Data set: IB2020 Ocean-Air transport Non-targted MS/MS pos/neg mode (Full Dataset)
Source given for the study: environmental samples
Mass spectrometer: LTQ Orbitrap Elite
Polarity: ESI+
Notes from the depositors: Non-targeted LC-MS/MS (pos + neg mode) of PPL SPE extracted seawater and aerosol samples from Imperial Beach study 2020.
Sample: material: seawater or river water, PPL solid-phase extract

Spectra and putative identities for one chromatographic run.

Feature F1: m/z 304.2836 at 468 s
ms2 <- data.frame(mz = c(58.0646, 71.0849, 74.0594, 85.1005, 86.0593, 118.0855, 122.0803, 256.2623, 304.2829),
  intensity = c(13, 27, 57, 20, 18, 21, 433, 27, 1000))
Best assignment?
Assigned ions: 256.2623 C16H34NO+, 122.0803 C4H12NO3+, 118.0855 C5H12NO2+, 85.1005 C6H13+, 74.0594 C3H8NO+, 71.0849 C5H11+. The ion is C17H38NO3+.

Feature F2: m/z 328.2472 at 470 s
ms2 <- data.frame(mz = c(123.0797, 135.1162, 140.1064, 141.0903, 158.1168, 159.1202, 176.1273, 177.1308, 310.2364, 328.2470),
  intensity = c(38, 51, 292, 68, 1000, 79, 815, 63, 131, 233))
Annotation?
Main product ions: 176.1273 C8H18NO3+, 158.1168 C8H16NO2+. Level 2: C18H33NO4 | [M+H]+ | CC(C)CC1NC(=O)CCCCCCCC(C)OC(=O)CC1O

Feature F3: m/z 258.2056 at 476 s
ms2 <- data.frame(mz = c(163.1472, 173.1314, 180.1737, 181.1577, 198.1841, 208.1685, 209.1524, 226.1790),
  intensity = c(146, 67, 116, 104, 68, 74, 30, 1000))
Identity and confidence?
C14H28NO3+; most likely C14H27NO3 as [M+H]+. No structure assigned. Class: Fatty Acyls.
Candidates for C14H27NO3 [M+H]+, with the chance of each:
- COC(=O)CCCCCCCCCCCC(N)=O (in silico), p=8%
- 14-amino-14-oxotetradecanoic acid, NC(=O)CCCCCCCCCCCCC(=O)O (in silico), p=3%
- something else, p=89%

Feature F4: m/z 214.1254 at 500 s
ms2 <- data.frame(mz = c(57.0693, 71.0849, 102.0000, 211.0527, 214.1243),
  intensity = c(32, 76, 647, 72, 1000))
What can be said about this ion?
Fragments: 102.0000 C3H4NOS+, 71.0849 C5H11+, 57.0693 C4H9+. Octhilinone, CCCCCCCCn1sccc1=O; C11H19NOS, [M+H]+. No standard was run.
Candidates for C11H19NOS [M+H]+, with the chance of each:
- Octhilinone, CCCCCCCCn1sccc1=O, p=97%
- something else, p=3%

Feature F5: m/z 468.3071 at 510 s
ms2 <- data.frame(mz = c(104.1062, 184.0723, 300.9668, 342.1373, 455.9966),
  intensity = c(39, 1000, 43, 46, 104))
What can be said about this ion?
Level 3: LPC 14:0 | C22H46NO7P | [M+H]+.

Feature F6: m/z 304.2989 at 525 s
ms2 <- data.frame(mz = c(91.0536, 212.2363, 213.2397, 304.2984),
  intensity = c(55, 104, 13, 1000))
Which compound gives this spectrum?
Benzododecinium, CCCCCCCCCCCC[N+](C)(C)Cc1ccccc1 or a close isomer (C21H38N, [M]+). Class: Benzene and substituted derivatives.
Candidates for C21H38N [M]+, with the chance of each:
- Benzododecinium, CCCCCCCCCCCC[N+](C)(C)Cc1ccccc1, p=97%
- something else, p=3%

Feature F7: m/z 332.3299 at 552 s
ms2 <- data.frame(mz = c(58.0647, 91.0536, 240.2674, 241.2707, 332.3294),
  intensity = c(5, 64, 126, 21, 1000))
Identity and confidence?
Fragments: 240.2674 C16H34N+, 91.0536 C7H7+, 58.0647 C3H8N+. Benzyl-dimethyl-tetradecylammonium, CCCCCCCCCCCCCC[N+](C)(C)Cc1ccccc1 or a close isomer (C23H42N, [M]+). Class: Benzene and substituted derivatives.
Candidates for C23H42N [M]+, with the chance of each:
- Benzyl-dimethyl-tetradecylammonium, CCCCCCCCCCCCCC[N+](C)(C)Cc1ccccc1, p=97%
- something else, p=3%

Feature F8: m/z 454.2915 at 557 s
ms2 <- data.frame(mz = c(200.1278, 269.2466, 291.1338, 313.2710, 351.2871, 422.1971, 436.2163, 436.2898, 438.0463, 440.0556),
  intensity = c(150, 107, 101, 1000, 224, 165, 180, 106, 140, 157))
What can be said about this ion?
Main product ions: 313.2710 C19H37O3+, 269.2466 C17H33O2+. Fragments are those of a lysophosphatidylethanolamine. Mass fits LPE 16:0, C21H44NO7P, as [M+H]+.

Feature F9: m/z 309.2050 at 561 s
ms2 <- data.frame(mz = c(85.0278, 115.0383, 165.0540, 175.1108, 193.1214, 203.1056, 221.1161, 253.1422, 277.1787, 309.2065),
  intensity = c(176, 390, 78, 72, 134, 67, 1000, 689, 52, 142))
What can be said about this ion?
Fragment formulas: 253.1422 C14H21O4+, 221.1161 C13H17O3+, 115.0383 C5H7O3+, 85.0278 C4H5O2+. The ion is C18H29O4+.

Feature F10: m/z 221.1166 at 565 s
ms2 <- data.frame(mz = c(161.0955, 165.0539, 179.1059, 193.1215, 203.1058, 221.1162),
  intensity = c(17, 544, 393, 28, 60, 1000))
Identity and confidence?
The ion is C13H17O3+.

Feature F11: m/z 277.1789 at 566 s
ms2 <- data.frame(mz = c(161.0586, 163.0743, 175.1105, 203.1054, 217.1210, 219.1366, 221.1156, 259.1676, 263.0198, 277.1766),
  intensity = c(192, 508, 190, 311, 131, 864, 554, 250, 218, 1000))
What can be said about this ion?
The ion is C17H25O3+.

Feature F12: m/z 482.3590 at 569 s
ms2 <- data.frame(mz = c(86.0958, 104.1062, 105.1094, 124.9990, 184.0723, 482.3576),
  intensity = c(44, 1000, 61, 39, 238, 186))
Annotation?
Assigned ions: 184.0723 C5H15NO4P+, 104.1062 C5H14NO+. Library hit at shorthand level: LPC O-16:0 | C24H52NO6P | [M+H]+. Compound class: ether lysophosphatidylcholine.

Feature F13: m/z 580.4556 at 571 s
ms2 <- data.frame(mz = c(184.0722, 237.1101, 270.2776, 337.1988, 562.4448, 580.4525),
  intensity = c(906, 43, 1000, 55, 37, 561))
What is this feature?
No annotation.

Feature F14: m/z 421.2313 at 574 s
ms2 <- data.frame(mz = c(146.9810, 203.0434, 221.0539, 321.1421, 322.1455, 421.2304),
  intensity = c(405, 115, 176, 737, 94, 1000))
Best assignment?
Main product ions: 321.1421 C12H27NaO6P+, 221.0539 C6H15NaO5P+, 203.0434 C6H13NaO4P+, 146.9810 C2H5NaO4P+. The ion is C18H39NaO7P+. Class: Organic phosphoric acids and derivatives.

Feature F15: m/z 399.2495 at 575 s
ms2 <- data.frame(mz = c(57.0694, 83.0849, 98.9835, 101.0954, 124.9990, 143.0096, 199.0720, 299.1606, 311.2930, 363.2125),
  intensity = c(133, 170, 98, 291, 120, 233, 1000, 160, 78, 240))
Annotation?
Fragments: 299.1606 C12H28O6P+, 199.0720 C6H16O5P+, 143.0096 C2H8O5P+, 101.0954 C6H13O+, 83.0849 C6H11+, 57.0694 C4H9+. C18H39O7P, [M+H]+: Tri(butoxyethyl)phosphate or an isomer (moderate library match). C(C)CCOCCOP(=O)(OCCOCCCC)OCCOCCCC. Compound class: Organic acids and derivatives > Organic phosphoric acids and derivatives.

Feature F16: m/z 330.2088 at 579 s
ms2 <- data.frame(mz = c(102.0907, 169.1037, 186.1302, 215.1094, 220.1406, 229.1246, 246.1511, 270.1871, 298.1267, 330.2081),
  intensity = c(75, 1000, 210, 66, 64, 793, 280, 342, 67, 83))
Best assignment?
Main product ions: 270.1871 C15H28NOS+, 229.1246 C12H21O2S+, 169.1037 C10H17S+. C17H32NO3S+; most likely C17H31NO3S as [M+H]+. No structure assigned. Class: Carboxylic acids and derivatives.

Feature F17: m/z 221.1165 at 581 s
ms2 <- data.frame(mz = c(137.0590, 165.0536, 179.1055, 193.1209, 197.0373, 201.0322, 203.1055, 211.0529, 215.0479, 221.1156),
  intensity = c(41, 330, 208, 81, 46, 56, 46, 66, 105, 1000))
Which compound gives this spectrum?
The ion is C13H17O3+.

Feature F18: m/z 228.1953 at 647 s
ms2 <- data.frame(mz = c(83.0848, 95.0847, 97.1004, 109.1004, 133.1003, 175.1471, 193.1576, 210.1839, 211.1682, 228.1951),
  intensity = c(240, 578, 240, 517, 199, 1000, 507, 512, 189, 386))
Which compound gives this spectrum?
The ion is C13H26NO2+. Class: Fatty Acyls.

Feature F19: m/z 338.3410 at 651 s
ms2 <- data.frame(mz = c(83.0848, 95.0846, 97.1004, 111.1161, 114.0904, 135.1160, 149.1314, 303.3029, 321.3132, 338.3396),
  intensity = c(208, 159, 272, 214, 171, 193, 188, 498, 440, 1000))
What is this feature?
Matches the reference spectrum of FA 22:1 amide: C22H43NO, ion [M+H]+. (fatty acid amide)

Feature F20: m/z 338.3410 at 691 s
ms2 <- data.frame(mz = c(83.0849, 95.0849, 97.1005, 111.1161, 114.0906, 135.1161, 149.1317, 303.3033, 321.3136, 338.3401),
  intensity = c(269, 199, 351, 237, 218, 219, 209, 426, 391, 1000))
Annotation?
[M+H]+ of FA 22:1 amide, C22H43NO; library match, given at the level the spectrum supports. The chain is known only by its carbons and double bonds. (fatty acid amide)

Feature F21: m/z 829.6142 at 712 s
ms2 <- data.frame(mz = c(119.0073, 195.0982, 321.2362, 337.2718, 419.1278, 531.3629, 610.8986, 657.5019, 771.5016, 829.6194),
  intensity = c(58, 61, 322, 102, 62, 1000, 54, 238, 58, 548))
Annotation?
No confident match or formula.

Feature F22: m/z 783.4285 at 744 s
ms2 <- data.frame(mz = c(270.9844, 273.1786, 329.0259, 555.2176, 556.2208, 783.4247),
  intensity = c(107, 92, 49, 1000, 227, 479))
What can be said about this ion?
Unassigned.

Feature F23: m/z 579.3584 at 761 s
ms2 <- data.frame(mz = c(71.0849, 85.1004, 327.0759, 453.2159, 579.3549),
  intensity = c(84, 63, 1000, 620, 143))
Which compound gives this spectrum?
C36H52O4P+; most likely C36H51O4P as [M+H]+. No structure assigned. Class: Organic phosphoric acids and derivatives.
Candidates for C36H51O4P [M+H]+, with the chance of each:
- bis(4-nonylphenyl) phenyl phosphate, CCCCCCCCCc1ccc(OP(=O)(Oc2ccccc2)Oc2ccc(CCCCCCCCC)cc2)cc1, p=5%
- bis(2-nonylphenyl) phenyl phosphate, CCCCCCCCCc1ccccc1OP(=O)(Oc1ccccc1)Oc1ccccc1CCCCCCCCC, p=5%
- something else, p=90%

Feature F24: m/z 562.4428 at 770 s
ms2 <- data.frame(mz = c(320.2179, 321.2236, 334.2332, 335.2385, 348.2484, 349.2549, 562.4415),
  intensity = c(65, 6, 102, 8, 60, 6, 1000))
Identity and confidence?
C32H61NNaO5+; most likely C32H61NO5 as [M+Na]+. No structure assigned. Class: Carboxylic acids and derivatives.
Candidates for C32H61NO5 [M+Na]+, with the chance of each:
- 2-(8-tetradecanoyloxyhexadecanoylamino)acetic acid, CCCCCCCCCCCCCC(=O)OC(CCCCCCCC)CCCCCCC(=O)NCC(=O)O, p=14%
- CC(C)CCCCCCCCCCC(=O)OC(CCCCCCCCCCC(C)C)CC(=O)NCC(=O)O, p=7%
- CCCCCCCCCCCCCC(=O)OC(CCCCCCCCCCCCC)CC(=O)NCC(=O)O (in silico), p=6%
- something else, p=73%

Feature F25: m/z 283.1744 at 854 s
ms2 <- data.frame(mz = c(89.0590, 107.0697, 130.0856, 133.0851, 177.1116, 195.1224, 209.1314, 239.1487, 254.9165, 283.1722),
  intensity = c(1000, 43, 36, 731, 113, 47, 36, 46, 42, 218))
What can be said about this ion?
Main product ions: 133.0851 C6H13O3+, 89.0590 C4H9O2+. C12H26O7, seen as [M+H]+. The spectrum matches Hexaethylene glycol, OCCOCCOCCOCCOCCOCCO (MSI level 2). (Organic oxygen compounds / Organooxygen compounds)

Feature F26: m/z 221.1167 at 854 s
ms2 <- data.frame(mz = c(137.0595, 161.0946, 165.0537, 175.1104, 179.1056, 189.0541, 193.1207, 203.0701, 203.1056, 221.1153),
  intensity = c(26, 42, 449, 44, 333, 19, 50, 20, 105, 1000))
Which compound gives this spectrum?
The ion is C13H17O3+.

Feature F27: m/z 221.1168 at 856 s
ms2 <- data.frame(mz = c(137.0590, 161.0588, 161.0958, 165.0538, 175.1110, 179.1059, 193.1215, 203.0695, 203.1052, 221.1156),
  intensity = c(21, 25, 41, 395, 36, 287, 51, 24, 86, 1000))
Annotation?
The ion is C13H17O3+.

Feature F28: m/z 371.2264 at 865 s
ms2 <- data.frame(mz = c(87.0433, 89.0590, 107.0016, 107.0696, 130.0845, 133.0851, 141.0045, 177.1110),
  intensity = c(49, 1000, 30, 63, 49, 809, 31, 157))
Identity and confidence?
Octaethylene glycol, OCCOCCOCCOCCOCCOCCOCCOCCO or a close isomer (C16H34O9, [M+H]+). Class: Organooxygen compounds.
Candidates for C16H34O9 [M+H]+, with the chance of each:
- Octaethylene glycol, OCCOCCOCCOCCOCCOCCOCCOCCO, p=46%
- something else, p=54%

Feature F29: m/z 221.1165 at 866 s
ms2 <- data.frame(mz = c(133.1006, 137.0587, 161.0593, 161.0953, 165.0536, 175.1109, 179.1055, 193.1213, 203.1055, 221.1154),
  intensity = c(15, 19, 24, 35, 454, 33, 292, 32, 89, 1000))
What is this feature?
Fragment formulas: 203.1055 C13H15O2+, 193.1213 C12H17O2+, 179.1055 C11H15O2+, 175.1109 C12H15O+, 165.0536 C9H9O3+, 161.0953 C11H13O+. The ion is C13H17O3+.

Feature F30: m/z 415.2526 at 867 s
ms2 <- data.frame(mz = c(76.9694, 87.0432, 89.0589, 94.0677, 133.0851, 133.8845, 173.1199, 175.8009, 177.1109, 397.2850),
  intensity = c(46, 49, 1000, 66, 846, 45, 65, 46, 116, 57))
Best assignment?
Main product ions: 177.1109 C8H17O4+, 133.0851 C6H13O3+, 89.0589 C4H9O2+. Nonaethylene glycol, OCCOCCOCCOCCOCCOCCOCCOCCOCCO or a close isomer (C18H38O10, [M+H]+). Class: Organooxygen compounds.
Candidates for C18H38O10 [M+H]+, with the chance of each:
- Nonaethylene glycol, OCCOCCOCCOCCOCCOCCOCCOCCOCCO, p=45%
- something else, p=55%

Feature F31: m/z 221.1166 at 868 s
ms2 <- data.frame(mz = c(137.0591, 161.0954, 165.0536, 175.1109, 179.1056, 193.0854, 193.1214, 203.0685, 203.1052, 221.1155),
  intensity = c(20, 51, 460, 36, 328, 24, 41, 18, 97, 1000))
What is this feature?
The ion is C13H17O3+.

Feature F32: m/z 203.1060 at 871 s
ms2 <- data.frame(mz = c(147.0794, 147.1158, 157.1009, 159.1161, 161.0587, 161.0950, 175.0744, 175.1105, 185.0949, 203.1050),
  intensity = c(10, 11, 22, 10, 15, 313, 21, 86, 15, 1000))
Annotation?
Main product ions: 185.0949 C13H13O+, 175.1105 C12H15O+, 175.0744 C11H11O2+, 161.0950 C11H13O+, 161.0587 C10H9O2+, 157.1009 C12H13+. The ion is C13H15O2+.

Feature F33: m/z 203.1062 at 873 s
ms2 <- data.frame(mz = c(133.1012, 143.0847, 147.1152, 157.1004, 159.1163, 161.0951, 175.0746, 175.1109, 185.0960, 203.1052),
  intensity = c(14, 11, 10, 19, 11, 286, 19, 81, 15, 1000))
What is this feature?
The ion is C13H15O2+.

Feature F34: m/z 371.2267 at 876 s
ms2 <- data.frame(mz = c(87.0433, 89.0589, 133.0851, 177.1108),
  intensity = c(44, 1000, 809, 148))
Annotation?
Peaks explained: 177.1108 C8H17O4+, 133.0851 C6H13O3+, 89.0589 C4H9O2+. Octaethylene glycol, OCCOCCOCCOCCOCCOCCOCCOCCO or a close isomer (C16H34O9, [M+H]+). Class: Organooxygen compounds.
Candidates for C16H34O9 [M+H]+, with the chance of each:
- Octaethylene glycol, OCCOCCOCCOCCOCCOCCOCCOCCO, p=46%
- something else, p=54%

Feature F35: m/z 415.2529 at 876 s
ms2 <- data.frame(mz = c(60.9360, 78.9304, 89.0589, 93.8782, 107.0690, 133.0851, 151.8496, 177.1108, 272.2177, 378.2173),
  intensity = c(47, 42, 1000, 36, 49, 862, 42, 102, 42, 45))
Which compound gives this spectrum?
Nonaethylene glycol, OCCOCCOCCOCCOCCOCCOCCOCCOCCO or a close isomer (C18H38O10, [M+H]+). Class: Organooxygen compounds.
Candidates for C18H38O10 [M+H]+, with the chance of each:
- Nonaethylene glycol, OCCOCCOCCOCCOCCOCCOCCOCCOCCO, p=46%
- something else, p=54%

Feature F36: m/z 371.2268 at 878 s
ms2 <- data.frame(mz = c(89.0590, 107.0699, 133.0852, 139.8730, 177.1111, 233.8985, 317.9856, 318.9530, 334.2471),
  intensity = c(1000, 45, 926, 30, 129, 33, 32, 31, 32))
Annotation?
Octaethylene glycol, OCCOCCOCCOCCOCCOCCOCCOCCO or a close isomer (C16H34O9, [M+H]+). Class: Organooxygen compounds.
Candidates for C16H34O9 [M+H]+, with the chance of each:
- Octaethylene glycol, OCCOCCOCCOCCOCCOCCOCCOCCO, p=46%
- something else, p=54%

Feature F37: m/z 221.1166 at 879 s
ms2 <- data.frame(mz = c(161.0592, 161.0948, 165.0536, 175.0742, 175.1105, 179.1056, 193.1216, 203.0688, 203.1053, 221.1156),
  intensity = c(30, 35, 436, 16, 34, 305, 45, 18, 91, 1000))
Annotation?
The ion is C13H17O3+.

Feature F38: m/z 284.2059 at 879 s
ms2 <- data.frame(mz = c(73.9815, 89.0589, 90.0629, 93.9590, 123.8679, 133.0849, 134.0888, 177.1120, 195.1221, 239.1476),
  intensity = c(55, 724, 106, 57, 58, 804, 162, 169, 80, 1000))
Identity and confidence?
C12H30NO6+; most likely C12H26O6 as [M+NH4]+. No structure assigned. Class: Organooxygen compounds.
Candidates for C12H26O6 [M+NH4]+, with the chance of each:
- 3,6,9,12,15-Pentaoxaheptadecan-1-ol, CCOCCOCCOCCOCCOCCO, p=33%
- something else, p=67%
